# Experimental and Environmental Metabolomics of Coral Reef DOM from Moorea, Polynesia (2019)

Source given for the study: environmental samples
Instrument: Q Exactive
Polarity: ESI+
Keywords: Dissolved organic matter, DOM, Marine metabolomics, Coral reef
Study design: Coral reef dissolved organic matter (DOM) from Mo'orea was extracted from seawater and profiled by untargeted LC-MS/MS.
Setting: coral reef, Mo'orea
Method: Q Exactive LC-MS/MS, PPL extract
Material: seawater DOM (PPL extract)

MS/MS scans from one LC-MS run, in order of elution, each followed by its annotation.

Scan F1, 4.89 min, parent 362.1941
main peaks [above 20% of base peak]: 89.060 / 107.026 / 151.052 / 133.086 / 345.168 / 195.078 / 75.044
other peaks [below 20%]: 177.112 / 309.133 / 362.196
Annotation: Likely formula C14H29ClO7 ([M+NH4]+, ion C14H33ClNO7+). Estimated probability 0.91.
Chance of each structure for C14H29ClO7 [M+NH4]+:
  OCCOCCOCCOCCOCCOCCOCCCl: 43%
  other: 57%
Peak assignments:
  m/z 362.196 C14H33ClNO7+ precursor
  m/z 345.168 C14H30ClO7+ loss of NH3
  m/z 195.078 C8H16ClO3+
  m/z 177.112 C8H17O4+
  m/z 151.052 C6H12ClO2+
  m/z 133.086 C6H13O3+
  m/z 107.026 C4H8ClO+
  m/z 89.060 C4H9O2+
  m/z 75.044 C3H7O2+

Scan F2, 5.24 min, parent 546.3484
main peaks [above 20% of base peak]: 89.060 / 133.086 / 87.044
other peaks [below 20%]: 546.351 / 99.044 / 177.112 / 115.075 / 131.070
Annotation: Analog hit: undecaethylene glycol | OCCOCCOCCOCCOCCOCCOCCOCCOCCOCCOCCO | [M+NH4]+ | delta +26.0157 | +C2H2. Likely C24H48O12, observed as [M+NH4]+. Treat the relationship as a lead only.
Peak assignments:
  m/z 546.351 C24H52NO12+ precursor
  m/z 177.112 C8H17O4+
  m/z 133.086 C6H13O3+
  m/z 131.070 C6H11O3+
  m/z 115.075 C6H11O2+
  m/z 89.060 C4H9O2+
  m/z 87.044 C4H7O2+

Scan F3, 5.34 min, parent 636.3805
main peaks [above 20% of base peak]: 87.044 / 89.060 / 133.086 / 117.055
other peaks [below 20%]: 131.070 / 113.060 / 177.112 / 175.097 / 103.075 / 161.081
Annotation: Likely formula C27H54O15 ([M+NH4]+, ion C27H58NO15+). Estimated probability 0.96.
Chance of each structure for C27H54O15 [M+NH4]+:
  O=C(O)CCOCCOCCOCCOCCOCCOCCOCCOCCOCCOCCOCCOCCO: 13%
  COC(=O)COCCOCCOCCOCCOCCOCCOCCOCCOCCOCCOCCOCCO: 13%
  other: 74%
Peak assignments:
  m/z 177.112 C8H17O4+
  m/z 175.097 C8H15O4+
  m/z 161.081 C7H13O4+
  m/z 133.086 C6H13O3+
  m/z 131.070 C6H11O3+
  m/z 117.055 C5H9O3+
  m/z 113.060 C6H9O2+
  m/z 103.075 C5H11O2+
  m/z 89.060 C4H9O2+
  m/z 87.044 C4H7O2+

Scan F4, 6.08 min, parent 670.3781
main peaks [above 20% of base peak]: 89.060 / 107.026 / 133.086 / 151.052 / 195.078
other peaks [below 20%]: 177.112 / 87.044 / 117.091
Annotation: Likely formula C28H57ClO14 ([M+NH4]+, ion C28H61ClNO14+). Likely class: Organooxygen compounds. Estimated probability 0.97.
Chance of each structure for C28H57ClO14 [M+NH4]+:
  OCCOCCOCCOCCOCCOCCOCCOCCOCCOCCOCCOCCOCCOCCCl: 47%
  other: 53%
Peak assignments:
  m/z 195.078 C8H16ClO3+
  m/z 177.112 C8H17O4+
  m/z 151.052 C6H12ClO2+
  m/z 133.086 C6H13O3+
  m/z 117.091 C6H13O2+
  m/z 107.026 C4H8ClO+
  m/z 89.060 C4H9O2+
  m/z 87.044 C4H7O2+

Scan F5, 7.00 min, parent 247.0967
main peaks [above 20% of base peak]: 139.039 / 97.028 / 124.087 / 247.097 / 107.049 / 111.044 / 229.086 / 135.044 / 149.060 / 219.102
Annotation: Ion formula C14H15O4+; adduct and structure open. Estimated probability 1.00.
Peak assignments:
  m/z 247.097 C14H15O4+ precursor
  m/z 229.086 C14H13O3+ loss of H2O
  m/z 219.102 C13H15O3+ loss of CO
  m/z 149.060 C9H9O2+ loss of C5H6O2
  m/z 139.039 C7H7O3+
  m/z 135.044 C8H7O2+
  m/z 111.044 C6H7O2+
  m/z 107.049 C7H7O+
  m/z 97.028 C5H5O2+

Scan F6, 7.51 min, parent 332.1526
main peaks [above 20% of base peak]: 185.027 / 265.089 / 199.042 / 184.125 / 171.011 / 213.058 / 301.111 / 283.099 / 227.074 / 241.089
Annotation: Ion formula C15H26NO5S+; adduct and structure open. Likely class: Benzene and substituted derivatives. Estimated probability 0.99.
Peak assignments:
  m/z 301.111 C14H21O5S+ loss of CH5N
  m/z 283.099 C14H19O4S+ loss of CH7NO
  m/z 265.089 C14H17O3S+ loss of CH9NO2
  m/z 241.089 C12H17O3S+ loss of C3H9NO2
  m/z 227.074 C11H15O3S+
  m/z 213.058 C10H13O3S+
  m/z 199.042 C9H11O3S+
  m/z 185.027 C8H9O3S+
  m/z 184.125 C14H16+•
  m/z 171.011 C7H7O3S+

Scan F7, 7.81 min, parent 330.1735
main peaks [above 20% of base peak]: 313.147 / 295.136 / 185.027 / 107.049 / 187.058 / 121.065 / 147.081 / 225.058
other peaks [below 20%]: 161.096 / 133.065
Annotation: Ion formula C16H28NO4S+; adduct and structure open. Estimated probability 1.00.
Peak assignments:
  m/z 313.147 C16H25O4S+ loss of NH3
  m/z 295.136 C16H23O3S+ loss of H2O + NH3
  m/z 185.027 C8H9O3S+
  m/z 161.096 C11H13O+
  m/z 147.081 C10H11O+
  m/z 133.065 C9H9O+
  m/z 121.065 C8H9O+
  m/z 107.049 C7H7O+

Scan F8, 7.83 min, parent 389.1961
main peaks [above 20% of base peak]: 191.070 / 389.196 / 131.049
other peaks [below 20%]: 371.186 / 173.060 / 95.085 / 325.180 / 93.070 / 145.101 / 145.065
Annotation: Ion formula C22H29O6+; adduct and structure open. Estimated probability 1.00.
Peak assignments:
  m/z 389.196 C22H29O6+ precursor
  m/z 371.186 C22H27O5+ loss of H2O
  m/z 325.180 C21H25O3+ loss of CH2O2 + H2O
  m/z 191.070 C11H11O3+
  m/z 173.060 C11H9O2+
  m/z 145.101 C11H13+
  m/z 145.065 C10H9O+
  m/z 131.049 C9H7O+
  m/z 95.085 C7H11+
  m/z 93.070 C7H9+

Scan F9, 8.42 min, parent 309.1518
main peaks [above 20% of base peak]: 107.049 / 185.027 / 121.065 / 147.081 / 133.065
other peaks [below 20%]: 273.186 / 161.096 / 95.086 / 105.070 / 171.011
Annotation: Ion formula C17H25O3S+; adduct and structure open. Possibly formed in the source. Estimated probability 0.96.
Peak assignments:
  m/z 185.027 C8H9O3S+
  m/z 171.011 C7H7O3S+
  m/z 161.096 C11H13O+
  m/z 147.081 C10H11O+
  m/z 133.065 C9H9O+
  m/z 121.065 C8H9O+
  m/z 107.049 C7H7O+
  m/z 105.070 C8H9+
  m/z 95.086 C7H11+

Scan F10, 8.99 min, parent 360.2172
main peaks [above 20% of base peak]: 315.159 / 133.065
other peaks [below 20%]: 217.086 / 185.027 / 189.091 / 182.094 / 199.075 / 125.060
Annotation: Ion formula C21H30NO4+; adduct and structure open. Estimated probability 0.96.
Peak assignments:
  m/z 315.159 C19H23O4+ loss of C2H7N
  m/z 217.086 C13H13O3+
  m/z 199.075 C13H11O2+
  m/z 189.091 C12H13O2+
  m/z 133.065 C9H9O+
  m/z 125.060 C7H9O2+

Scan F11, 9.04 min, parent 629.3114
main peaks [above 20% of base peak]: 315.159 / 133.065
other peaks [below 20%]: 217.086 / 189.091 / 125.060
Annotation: Ion formula C38H45O8+; adduct and structure open. Estimated probability 0.95.
Peak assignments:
  m/z 315.159 C19H23O4+
  m/z 217.086 C13H13O3+
  m/z 189.091 C12H13O2+
  m/z 133.065 C9H9O+
  m/z 125.060 C7H9O2+

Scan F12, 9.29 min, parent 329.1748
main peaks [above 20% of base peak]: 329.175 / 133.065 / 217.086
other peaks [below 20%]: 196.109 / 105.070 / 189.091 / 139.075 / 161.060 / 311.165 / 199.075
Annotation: Likely formula C20H24O4 ([M+H]+, ion C20H25O4+). Estimated probability 0.93.
Peak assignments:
  m/z 329.175 C20H25O4+ precursor
  m/z 311.165 C20H23O3+ loss of H2O
  m/z 217.086 C13H13O3+
  m/z 199.075 C13H11O2+
  m/z 196.109 C11H16O3+•
  m/z 189.091 C12H13O2+
  m/z 161.060 C10H9O2+
  m/z 139.075 C8H11O2+
  m/z 133.065 C9H9O+
  m/z 105.070 C8H9+

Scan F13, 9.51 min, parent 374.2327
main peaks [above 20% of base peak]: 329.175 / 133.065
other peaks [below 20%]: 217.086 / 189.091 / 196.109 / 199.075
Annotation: Best ion formula, uncertain: C22H32NO4+. Estimated probability 0.80.
Peak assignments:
  m/z 329.175 C20H25O4+ loss of C2H7N
  m/z 217.086 C13H13O3+
  m/z 199.075 C13H11O2+
  m/z 189.091 C12H13O2+
  m/z 133.065 C9H9O+

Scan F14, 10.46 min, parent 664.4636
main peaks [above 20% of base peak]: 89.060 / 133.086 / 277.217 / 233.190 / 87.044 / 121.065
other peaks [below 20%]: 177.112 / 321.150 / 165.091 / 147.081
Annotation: Likely formula C34H62O11 ([M+NH4]+, ion C34H66NO11+). Estimated probability 0.96.
Chance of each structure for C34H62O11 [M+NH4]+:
  Oxtoxynol-10, CC(C)(C)CC(C)(C)c1ccc(OCCOCCOCCOCCOCCOCCOCCOCCOCCOCCO)cc1: 48%
  CCCCCCCCc1ccc(OCCOCCOCCOCCOCCOCCOCCOCCOCCOCCO)cc1: 10%
  other: 42%
Peak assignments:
  m/z 277.217 C18H29O2+
  m/z 233.190 C16H25O+
  m/z 177.112 C8H17O4+
  m/z 165.091 C10H13O2+
  m/z 147.081 C10H11O+
  m/z 133.086 C6H13O3+
  m/z 121.065 C8H9O+
  m/z 89.060 C4H9O2+
  m/z 87.044 C4H7O2+

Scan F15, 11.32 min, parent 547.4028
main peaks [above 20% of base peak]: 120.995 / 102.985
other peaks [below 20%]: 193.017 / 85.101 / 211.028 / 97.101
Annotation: Best ion formula, uncertain: C30H59O6S+. Estimated probability 0.88.
Peak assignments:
  m/z 211.028 C6H11O6S+
  m/z 193.017 C6H9O5S+
  m/z 120.995 C3H5O3S+
  m/z 102.985 C3H3O2S+
  m/z 97.101 C7H13+
  m/z 85.101 C6H13+

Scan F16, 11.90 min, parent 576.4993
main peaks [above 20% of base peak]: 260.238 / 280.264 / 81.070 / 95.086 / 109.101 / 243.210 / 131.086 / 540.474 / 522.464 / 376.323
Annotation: Best ion formula, uncertain: C36H66NO4+. Estimated probability 0.59.
Peak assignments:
  m/z 280.264 C18H34NO+
  m/z 260.238 C18H30N+
  m/z 243.210 C18H27+
  m/z 131.086 C10H11+
  m/z 109.101 C8H13+
  m/z 95.086 C7H11+
  m/z 81.070 C6H9+
